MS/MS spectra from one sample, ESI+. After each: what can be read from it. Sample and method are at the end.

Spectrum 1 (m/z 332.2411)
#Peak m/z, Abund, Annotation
269.1731, 1.00, C15H25O4+
251.1626, 0.35, C15H23O3+
122.0804, 0.30, 
195.1732, 0.27, C13H23O+
283.1888, 0.22, C16H27O4+
223.1678, 0.21, C14H23O2+
111.0434, 0.15, C6H7O2+
57.0699, 0.14, C4H9+
95.0849, 0.14, C7H11+
71.0851, 0.14, C5H11+
74.0596, 0.13, 
141.0903, 0.10, C8H13O2+
81.0694, 0.10, C6H9+
233.1519, 0.09, C15H21O2+
205.1577, 0.08, C14H21O+
85.1006, 0.08, C6H13+
314.2762, 0.08, 
113.0590, 0.08, C6H9O2+
177.1627, 0.07, C13H21+
58.0651, 0.07, 
109.1004, 0.06, C8H13+
187.1470, 0.06, C14H19+
56.0495, 0.06, 
99.0435, 0.06, C5H7O2+
135.1159, 0.06, C10H15+
83.0851, 0.05, C6H11+
121.1005, 0.05, 
237.1837, 0.05, C15H25O2+
173.1315, 0.05, C13H17+
163.1470, 0.05, C12H19+
69.0695, 0.04, C5H9+
107.0848, 0.04, 
123.1160, 0.04, 
93.0693, 0.04, 
67.0539, 0.03, 
157.1211, 0.03, 
Composition C17H34NO5+; not identified further. Retention time: 585 s.

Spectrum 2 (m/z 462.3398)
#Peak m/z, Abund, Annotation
462.3399, 1.00, C24H48NO7+ (precursor)
104.1064, 0.69, C5H14NO+
132.1012, 0.14, C6H14NO2+
60.0807, 0.03, C3H10N+
86.0959, 0.03, 
Composition C24H48NO7+; not identified further. Retention time: 585 s.

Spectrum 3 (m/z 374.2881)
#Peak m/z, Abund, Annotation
255.2303, 1.00, C16H31O2+
307.2249, 0.87, C19H31O3+
203.1266, 0.50, C10H19O4+
289.2144, 0.39, C19H29O2+
85.0643, 0.36, C5H9O+
95.0849, 0.36, C7H11+
293.2460, 0.35, C19H33O2+
125.0953, 0.34, C8H13O+
339.2516, 0.34, C20H35O4+
325.2350, 0.32, C19H33O4+
279.2303, 0.30, C18H31O2+
81.0694, 0.30, C6H9+
109.1006, 0.27, C8H13+
261.2202, 0.24, C18H29O+
97.1006, 0.21, C7H13+
141.0902, 0.20, C8H13O2+
57.0699, 0.18, C4H9+
107.0849, 0.18, C8H11+
123.1161, 0.17, C9H15+
83.0850, 0.17, C6H11+
67.0540, 0.17, C5H7+
135.1160, 0.16, C10H15+
311.2559, 0.16, C19H35O3+
121.1005, 0.16, 
147.1160, 0.14, C11H15+
243.2096, 0.13, C18H27+
157.1210, 0.13, C9H17O2+
275.1994, 0.13, C18H27O2+
93.0694, 0.12, C7H9+
69.0696, 0.12, C5H9+
189.1114, 0.12, C9H17O4+
137.0952, 0.12, C9H13O+
133.1005, 0.12, C10H13+
72.8752, 0.11, 
153.0900, 0.11, C9H13O2+
161.1320, 0.10, C12H17+
Composition C20H40NO5+; not identified further. Retention time: 585 s.

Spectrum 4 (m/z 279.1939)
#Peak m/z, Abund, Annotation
247.1678, 1.00, C16H23O2+
219.1729, 0.50, C15H23O+
279.1942, 0.26, C17H27O3+ (precursor)
219.1375, 0.24, C14H19O2+
95.0849, 0.22, C7H11+
201.1626, 0.17, C15H21+
229.1573, 0.16, C16H21O+
81.0694, 0.15, C6H9+
109.1006, 0.14, C8H13+
145.1004, 0.12, C11H13+
159.1159, 0.12, C12H15+
121.1004, 0.12, 
111.0434, 0.10, C6H7O2+
107.0848, 0.10, C8H11+
93.0694, 0.09, C7H9+
135.1161, 0.09, C10H15+
67.0540, 0.09, C5H7+
119.0849, 0.08, C9H11+
187.1473, 0.07, C14H19+
69.0696, 0.07, C5H9+
131.0848, 0.07, C10H11+
149.0953, 0.06, C10H13O+
133.1004, 0.06, C10H13+
137.0955, 0.06, C9H13O+
173.1314, 0.06, C13H17+
123.1160, 0.06, C9H15+
163.1107, 0.05, C11H15O+
135.0798, 0.05, C9H11O+
57.0698, 0.05, C4H9+
83.0487, 0.05, C5H7O+
147.1161, 0.05, C11H15+
211.1469, 0.05, C16H19+
261.1834, 0.05, C17H25O2+
85.0643, 0.05, C5H9O+
177.1261, 0.05, C12H17O+
83.0850, 0.05, C6H11+
Composition C17H27O3+; not identified further. Retention time: 585 s.

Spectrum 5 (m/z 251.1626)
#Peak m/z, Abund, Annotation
111.0434, 1.00, C6H7O2+
195.1733, 0.56, C13H23O+
95.0850, 0.41, C7H11+
83.0486, 0.40, C5H7O+
81.0694, 0.28, C6H9+
121.1005, 0.27, 
93.0693, 0.24, C7H9+
107.0849, 0.23, C8H11+
251.1626, 0.21, C15H23O3+ (precursor)
67.0539, 0.20, C5H7+
177.1627, 0.17, C13H21+
97.0643, 0.16, C6H9O+
135.1161, 0.16, C10H15+
109.1006, 0.16, C8H13+
69.0695, 0.15, C5H9+
223.1678, 0.14, C14H23O2+
79.0538, 0.12, C6H7+
85.0279, 0.11, C4H5O2+
83.0850, 0.10, C6H11+
99.0435, 0.09, C5H7O2+
55.0178, 0.08, C3H3O+
131.0848, 0.08, C10H11+
125.0591, 0.08, C7H9O2+
57.0699, 0.08, C4H9+
123.1161, 0.08, C9H15+
135.0797, 0.07, C9H11O+
187.1470, 0.07, C14H19+
139.0747, 0.07, C8H11O2+
119.0848, 0.07, C9H11+
205.1577, 0.07, C14H21O+
145.1003, 0.06, C11H13+
173.1316, 0.06, C13H17+
163.1470, 0.06, C12H19+
153.0901, 0.06, C9H13O2+
55.0542, 0.05, C4H7+
91.0537, 0.05, C7H7+
Composition C15H23O3+; not identified further. Retention time: 586 s.

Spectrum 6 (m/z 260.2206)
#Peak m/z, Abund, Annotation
229.1785, 1.00, C13H25O3+
85.0643, 0.52, C5H9O+
175.1472, 0.25, C13H19+
109.1006, 0.23, C8H13+
57.0699, 0.20, C4H9+
193.1577, 0.18, C13H21O+
95.0849, 0.17, C7H11+
165.1629, 0.17, C12H21+
211.1680, 0.16, C13H23O2+
243.1941, 0.14, C14H27O3+
81.0694, 0.09, C6H9+
83.0849, 0.08, C6H11+
72.0264, 0.08, 
133.1005, 0.06, C10H13+
119.0848, 0.06, C9H11+
97.1006, 0.06, C7H13+
183.1733, 0.05, C12H23O+
69.0695, 0.04, C5H9+
93.0694, 0.04, 
111.0799, 0.04, 
156.1372, 0.03, 
107.0844, 0.03, 
123.1161, 0.03, 
Ion C14H30NO3+, likely [M+NH4]+ of C14H26O3; structure open. Likely class: Fatty Acyls. Retention time: 588 s.

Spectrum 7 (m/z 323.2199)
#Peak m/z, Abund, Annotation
291.1939, 1.00, C18H27O3+
81.0694, 0.54, C6H9+
305.2094, 0.52, C19H29O3+
273.1832, 0.49, C18H25O2+
95.0849, 0.44, C7H11+
113.0590, 0.38, C6H9O2+
121.1005, 0.34, 
323.2186, 0.34, C19H31O4+ (precursor)
109.1005, 0.34, C8H13+
181.1213, 0.31, C11H17O2+
111.0434, 0.30, C6H7O2+
163.1106, 0.30, C11H15O+
227.1261, 0.29, C12H19O4+
107.0849, 0.26, C8H11+
119.0847, 0.25, C9H11+
93.0694, 0.25, C7H9+
67.0540, 0.23, C5H7+
191.1056, 0.22, C12H15O2+
135.1160, 0.22, C10H15+
145.1003, 0.21, C11H13+
69.0696, 0.21, C5H9+
85.0643, 0.19, C5H9O+
83.0851, 0.19, C6H11+
125.0954, 0.19, C8H13O+
133.1004, 0.19, C10H13+
165.0903, 0.18, C10H13O2+
147.1159, 0.18, C11H15+
111.0797, 0.18, C7H11O+
153.1264, 0.17, C10H17O+
277.2143, 0.17, C18H29O2+
109.0642, 0.17, C7H9O+
245.1890, 0.16, C17H25O+
135.0796, 0.16, C9H11O+
263.1991, 0.16, C17H27O2+
123.0797, 0.16, C8H11O+
147.0796, 0.16, C10H11O+
Composition C19H31O4+; not identified further. Retention time: 588 s.

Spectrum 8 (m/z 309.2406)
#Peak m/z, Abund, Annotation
115.0383, 1.00, C5H7O3+
193.1213, 0.88, C12H17O2+
221.1158, 0.65, 
281.2100, 0.62, C17H29O3+
57.0699, 0.52, C4H9+
95.0849, 0.45, C7H11+
81.0694, 0.41, C6H9+
165.0538, 0.38, 
277.2146, 0.38, C18H29O2+
137.0590, 0.38, C8H9O2+
249.1834, 0.36, C16H25O2+
133.1004, 0.36, C10H13+
83.0850, 0.33, C6H11+
109.1006, 0.32, C8H13+
179.1056, 0.31, C11H15O2+
253.1417, 0.30, 
69.0696, 0.29, C5H9+
277.1785, 0.29, 
291.2304, 0.28, C19H31O2+
121.1004, 0.28, 
67.0539, 0.27, C5H7+
93.0693, 0.27, C7H9+
119.0849, 0.27, C9H11+
135.1160, 0.27, C10H15+
309.2409, 0.26, C19H33O3+ (precursor)
151.1109, 0.26, C10H15O+
147.1159, 0.25, C11H15+
175.1108, 0.25, 
107.0849, 0.24, C8H11+
85.0279, 0.24, C4H5O2+
71.0852, 0.21, C5H11+
197.0797, 0.19, 
291.1944, 0.18, 
123.0797, 0.17, C8H11O+
137.0955, 0.17, C9H13O+
123.1162, 0.16, C9H15+
Composition C19H33O3+; not identified further. Retention time: 589 s.

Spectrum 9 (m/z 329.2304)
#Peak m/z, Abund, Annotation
95.0850, 1.00, C7H11+
251.1991, 0.95, C16H27O2+
201.1626, 0.91, C15H21+
81.0694, 0.84, C6H9+
121.1004, 0.74, 
135.1160, 0.67, C10H15+
219.1733, 0.67, C15H23O+
109.1006, 0.58, C8H13+
67.0540, 0.57, C5H7+
123.1161, 0.35, C9H15+
137.0955, 0.31, C9H13O+
247.1678, 0.30, C16H23O2+
83.0850, 0.30, C6H11+
265.1782, 0.29, C16H25O3+
203.1784, 0.29, C15H23+
107.0849, 0.27, C8H11+
119.0848, 0.25, C9H11+
69.0696, 0.25, C5H9+
97.1006, 0.22, C7H13+
133.1005, 0.21, C10H13+
93.0693, 0.20, C7H9+
145.1003, 0.20, C11H13+
219.2081, 0.20, 
137.1316, 0.16, C10H17+
209.0949, 0.16, 
97.0643, 0.15, C6H9O+
221.1888, 0.15, C15H25O+
131.0847, 0.15, C10H11+
237.1836, 0.15, C15H25O2+
229.1572, 0.14, C16H21O+
173.1313, 0.14, C13H17+
123.0797, 0.13, C8H11O+
279.2305, 0.13, 
211.1468, 0.12, C16H19+
149.1318, 0.12, C11H17+
99.0799, 0.12, C6H11O+
Ion C18H33O5+, likely [M+H]+ of C18H32O5; structure open. Retention time: 589 s.

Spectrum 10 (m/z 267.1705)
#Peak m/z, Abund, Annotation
98.9836, 1.00, H4O4P+
249.1837, 0.21, 
95.0850, 0.14, C7H11+
235.1675, 0.13, 
57.0698, 0.11, C4H9+
81.0694, 0.10, C6H9+
267.1725, 0.10, C12H28O4P+ (precursor)
155.0458, 0.10, C4H12O4P+
93.0693, 0.09, C7H9+
109.1005, 0.09, C8H13+
153.0903, 0.08, 
207.1734, 0.08, 
141.0902, 0.08, 
193.1577, 0.08, 
107.0849, 0.08, C8H11+
69.0696, 0.08, C5H9+
137.0955, 0.07, C9H13O+
121.1005, 0.07, 
221.1888, 0.07, 
189.1628, 0.07, 
133.1003, 0.07, C10H13+
119.0849, 0.07, C9H11+
83.0850, 0.06, C6H11+
147.1161, 0.06, C11H15+
175.1475, 0.06, 
135.1162, 0.06, C10H15+
113.0955, 0.05, C7H13O+
165.1266, 0.05, C11H17O+
211.1091, 0.05, C8H20O4P+
67.0540, 0.04, C5H7+
149.1317, 0.04, C11H17+
123.0797, 0.04, C8H11O+
217.1576, 0.04, 
123.1161, 0.04, 
85.1007, 0.04, 
97.0643, 0.04, 
Ion C12H28O4P+, likely [M+H]+ of C12H27O4P; structure open. Retention time: 590 s.
Structure candidates for C12H27O4P [M+H]+, most likely first: Tributyl phosphate, CCCCOP(=O)(OCCCC)OCCCC 0.06; Triisobutyl phosphate, CC(C)COP(=O)(OCC(C)C)OCC(C)C 0.04; none of these 0.90

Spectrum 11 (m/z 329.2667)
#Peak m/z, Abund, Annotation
121.1004, 1.00, 
95.0850, 0.98, C7H11+
81.0694, 0.96, C6H9+
135.1160, 0.91, C10H15+
219.2092, 0.76, C16H27+
67.0540, 0.63, C5H7+
237.2198, 0.61, C16H29O+
109.1006, 0.57, C8H13+
209.0950, 0.57, 
83.0850, 0.52, C6H11+
69.0695, 0.50, C5H9+
97.1006, 0.46, C7H13+
251.1992, 0.44, C16H27O2+
107.0849, 0.43, C8H11+
311.2565, 0.43, C19H35O3+
201.1627, 0.41, 
123.1160, 0.41, C9H15+
149.1317, 0.34, C11H17+
137.1318, 0.33, C10H17+
57.0698, 0.28, C4H9+
93.0694, 0.28, C7H9+
219.1745, 0.27, 
97.0643, 0.25, C6H9O+
71.0852, 0.21, C5H11+
247.1675, 0.21, 
279.2302, 0.19, C18H31O2+
133.1003, 0.18, C10H13+
265.1773, 0.18, 
163.1469, 0.18, C12H19+
55.0542, 0.17, C4H7+
119.0849, 0.17, C9H11+
147.1159, 0.16, C11H15+
145.1006, 0.16, C11H13+
137.0955, 0.16, C9H13O+
79.0538, 0.16, C6H7+
125.0952, 0.15, C8H13O+
Composition C19H37O4+; not identified further. Likely class: Glycerolipids. Retention time: 590 s.

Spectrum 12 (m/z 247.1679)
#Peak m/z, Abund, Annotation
247.1676, 1.00, C16H23O2+ (precursor)
145.1003, 0.37, C11H13+
201.1625, 0.36, C15H21+
159.1158, 0.34, C12H15+
191.1055, 0.23, C12H15O2+
205.1210, 0.11, C13H17O2+
219.1729, 0.09, C15H23O+
131.0848, 0.08, C10H11+
119.0848, 0.07, C9H11+
163.1106, 0.07, C11H15O+
133.1004, 0.05, C10H13+
173.1315, 0.05, C13H17+
107.0848, 0.05, C8H11+
147.1159, 0.04, C11H15+
95.0848, 0.04, C7H11+
93.0693, 0.04, C7H9+
105.0693, 0.04, C8H9+
229.1576, 0.04, C16H21O+
177.0897, 0.04, C11H13O2+
121.1006, 0.04, 
173.0951, 0.03, C12H13O+
117.0690, 0.03, C9H9+
187.1471, 0.03, C14H19+
81.0694, 0.03, C6H9+
135.1160, 0.03, C10H15+
109.1006, 0.03, C8H13+
57.0699, 0.02, C4H9+
135.0799, 0.02, C9H11O+
149.0955, 0.02, C10H13O+
69.0695, 0.02, C5H9+
187.1107, 0.02, C13H15O+
71.0851, 0.02, C5H11+
229.1922, 0.02, 
161.1315, 0.02, C12H17+
91.0537, 0.02, C7H7+
67.0539, 0.02, C5H7+
Composition C16H23O2+; not identified further. Retention time: 590 s.

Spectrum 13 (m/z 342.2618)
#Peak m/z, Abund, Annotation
275.1988, 1.00, C18H27O2+
99.0799, 0.73, C6H11O+
83.0850, 0.53, C6H11+
307.2258, 0.50, C19H31O3+
71.0851, 0.48, C5H11+
95.0849, 0.45, C7H11+
81.0694, 0.42, C6H9+
293.2096, 0.42, C18H29O3+
177.1264, 0.41, C12H17O+
133.1005, 0.39, C10H13+
189.1111, 0.37, C9H17O4+
109.1005, 0.37, C8H13+
257.1890, 0.33, C18H25O+
121.1003, 0.33, 
67.0539, 0.32, C5H7+
111.0798, 0.31, C7H11O+
93.0694, 0.27, C7H9+
69.0696, 0.26, C5H9+
135.1163, 0.26, C10H15+
107.0849, 0.25, C8H11+
57.0698, 0.25, C4H9+
97.0643, 0.24, C6H9O+
149.1316, 0.23, C11H17+
97.1007, 0.23, C7H13+
310.1826, 0.23, 
147.1160, 0.22, C11H15+
125.0953, 0.22, C8H13O+
109.0644, 0.22, C7H9O+
325.2350, 0.21, C19H33O4+
289.2135, 0.21, 
163.1108, 0.21, C11H15O+
159.1155, 0.21, C12H15+
123.1161, 0.20, C9H15+
55.0542, 0.20, C4H7+
90.0544, 0.20, 
139.0743, 0.19, C8H11O2+
Composition C19H36NO4+; not identified further. Retention time: 590 s.

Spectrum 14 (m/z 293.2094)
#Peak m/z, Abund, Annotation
95.0849, 1.00, C7H11+
293.2090, 0.75, C18H29O3+ (precursor)
81.0694, 0.66, C6H9+
275.1992, 0.60, C18H27O2+
109.1005, 0.57, C8H13+
69.0695, 0.37, C5H9+
121.1004, 0.36, 
107.0848, 0.36, C8H11+
67.0540, 0.33, C5H7+
91.0537, 0.31, C7H7+
123.1161, 0.31, C9H15+
93.0694, 0.28, C7H9+
83.0850, 0.27, C6H11+
135.1160, 0.26, C10H15+
125.0590, 0.24, C7H9O2+
133.1004, 0.24, C10H13+
57.0698, 0.22, C4H9+
137.0954, 0.22, C9H13O+
149.0953, 0.21, C10H13O+
149.0224, 0.20, 
149.1316, 0.20, C11H17+
71.0851, 0.19, C5H11+
147.1159, 0.17, C11H15+
97.1006, 0.17, C7H13+
97.0642, 0.17, C6H9O+
137.1317, 0.17, C10H17+
261.1836, 0.16, C17H25O2+
79.0538, 0.16, C6H7+
233.1516, 0.16, C15H21O2+
99.0798, 0.15, C6H11O+
55.0542, 0.15, C4H7+
85.0641, 0.15, C5H9O+
119.0848, 0.15, C9H11+
123.0797, 0.14, C8H11O+
105.0692, 0.14, C8H9+
247.2043, 0.14, C17H27O+
Composition C18H29O3+; not identified further. Likely class: Fatty Acyls. Retention time: 592 s.

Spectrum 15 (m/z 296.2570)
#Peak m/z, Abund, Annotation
279.2303, 1.00, C18H31O2+
236.1995, 0.74, C15H26NO+
141.1266, 0.70, C9H17O+
81.0694, 0.69, C6H9+
57.0699, 0.60, C4H9+
95.0849, 0.59, C7H11+
121.1004, 0.55, 
71.0852, 0.48, C5H11+
153.1265, 0.45, C10H17O+
69.0695, 0.45, C5H9+
109.1005, 0.44, C8H13+
67.0539, 0.42, C5H7+
261.2197, 0.38, C18H29O+
135.1160, 0.37, C10H15+
196.2049, 0.36, C13H26N+
180.1090, 0.33, 
123.1161, 0.32, C9H15+
72.0804, 0.32, 
210.2204, 0.31, C14H28N+
296.2576, 0.30, C18H34NO2+ (precursor)
83.0850, 0.30, C6H11+
183.1369, 0.28, C11H19O2+
107.0848, 0.27, C8H11+
86.0959, 0.27, 
223.1217, 0.25, 
93.0694, 0.25, C7H9+
264.2028, 0.21, 
179.1057, 0.19, 
233.2246, 0.18, C17H29+
243.2093, 0.17, C18H27+
278.2173, 0.15, 
97.1006, 0.15, C7H13+
149.1318, 0.15, C11H17+
139.1110, 0.15, C9H15O+
79.0537, 0.15, C6H7+
251.2349, 0.15, C17H31O+
Composition C18H34NO2+; not identified further. Retention time: 593 s.

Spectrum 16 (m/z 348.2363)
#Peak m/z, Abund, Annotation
245.1734, 1.00, C13H25O4+
149.1317, 0.43, C11H17+
115.0383, 0.43, C5H7O3+
167.1422, 0.38, C11H19O+
199.1682, 0.20, C12H23O2+
83.0850, 0.12, C6H11+
317.1942, 0.11, C16H29O6+
177.1265, 0.09, C12H17O+
93.0694, 0.09, C7H9+
81.0695, 0.09, C6H9+
159.1159, 0.08, C12H15+
95.0849, 0.08, C7H11+
109.1004, 0.07, C8H13+
69.0696, 0.06, C5H9+
107.0849, 0.06, C8H11+
111.0798, 0.06, C7H11O+
67.0539, 0.05, C5H7+
97.0643, 0.05, C6H9O+
121.1003, 0.05, 
135.1159, 0.05, C10H15+
137.0591, 0.05, C8H9O2+
195.1364, 0.04, 
213.1476, 0.03, 
Composition C17H34NO6+; not identified further. Retention time: 594 s.

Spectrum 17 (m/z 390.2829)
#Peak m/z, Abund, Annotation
157.1215, 1.00, C9H17O2+
199.1318, 0.74, C11H19O3+
171.1370, 0.46, C10H19O2+
217.1422, 0.43, C11H21O4+
203.1264, 0.28, C10H19O4+
139.1111, 0.27, C9H15O+
189.1110, 0.25, C9H17O4+
121.1005, 0.23, 
109.1006, 0.21, C8H13+
95.0851, 0.19, C7H11+
83.0851, 0.17, C6H11+
231.1577, 0.16, C12H23O4+
185.1163, 0.16, C10H17O3+
125.0954, 0.15, C8H13O+
81.0694, 0.15, C6H9+
97.1006, 0.15, C7H13+
69.0697, 0.14, C5H9+
135.1163, 0.13, C10H15+
107.0849, 0.12, C8H11+
111.0798, 0.12, C7H11O+
57.0699, 0.10, C4H9+
93.0695, 0.10, C7H9+
263.1987, 0.09, C17H27O2+
373.2538, 0.09, 
295.2257, 0.09, C18H31O3+
67.0540, 0.08, C5H7+
97.0640, 0.08, C6H9O+
153.1263, 0.08, C10H17O+
111.1162, 0.08, C8H15+
119.0847, 0.08, C9H11+
87.0436, 0.07, C4H7O2+
149.0956, 0.07, C10H13O+
133.1005, 0.07, C10H13+
245.1717, 0.07, 
139.0747, 0.06, C8H11O2+
55.0543, 0.06, C4H7+
Ion C20H40NO6+, likely [M+NH4]+ of C20H36O6; structure open. Retention time: 594 s.

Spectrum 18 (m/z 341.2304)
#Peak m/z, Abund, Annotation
291.1941, 1.00, C18H27O3+
81.0694, 0.53, C6H9+
69.0696, 0.53, C5H9+
95.0849, 0.44, C7H11+
113.0954, 0.40, C7H13O+
263.1995, 0.34, C17H27O2+
109.0643, 0.33, C7H9O+
121.1005, 0.33, 
57.0699, 0.31, C4H9+
93.0694, 0.30, C7H9+
107.0849, 0.29, C8H11+
85.0643, 0.29, C5H9O+
109.1005, 0.29, C8H13+
67.0539, 0.26, C5H7+
85.1006, 0.26, C6H13+
135.1161, 0.24, C10H15+
83.0850, 0.24, C6H11+
133.1005, 0.23, C10H13+
273.1838, 0.22, C18H25O2+
305.2458, 0.21, 
119.0849, 0.20, C9H11+
259.1674, 0.20, C17H23O2+
181.1211, 0.19, C11H17O2+
97.1007, 0.19, C7H13+
95.0487, 0.18, C6H7O+
145.1003, 0.18, C11H13+
111.1161, 0.18, C8H15+
323.2197, 0.17, C19H31O4+
123.1161, 0.17, C9H15+
125.0954, 0.17, C8H13O+
179.1058, 0.17, C11H15O2+
161.0950, 0.16, C11H13O+
137.0955, 0.14, C9H13O+
79.0538, 0.14, C6H7+
55.0542, 0.14, C4H7+
147.1160, 0.13, C11H15+
Composition C19H33O5+; not identified further. Retention time: 595 s.

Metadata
Listed for the study as a whole: environmental samples, Synechococcus
Acquired on: Q Exactive Plus
Preparation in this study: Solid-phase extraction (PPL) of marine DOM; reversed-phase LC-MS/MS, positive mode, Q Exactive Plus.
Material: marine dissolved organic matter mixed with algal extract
Method: positive mode MS2, Q Exactive Plus
Study: DOM Inter-Laboratory-LCMS-2021-Lab030
Repository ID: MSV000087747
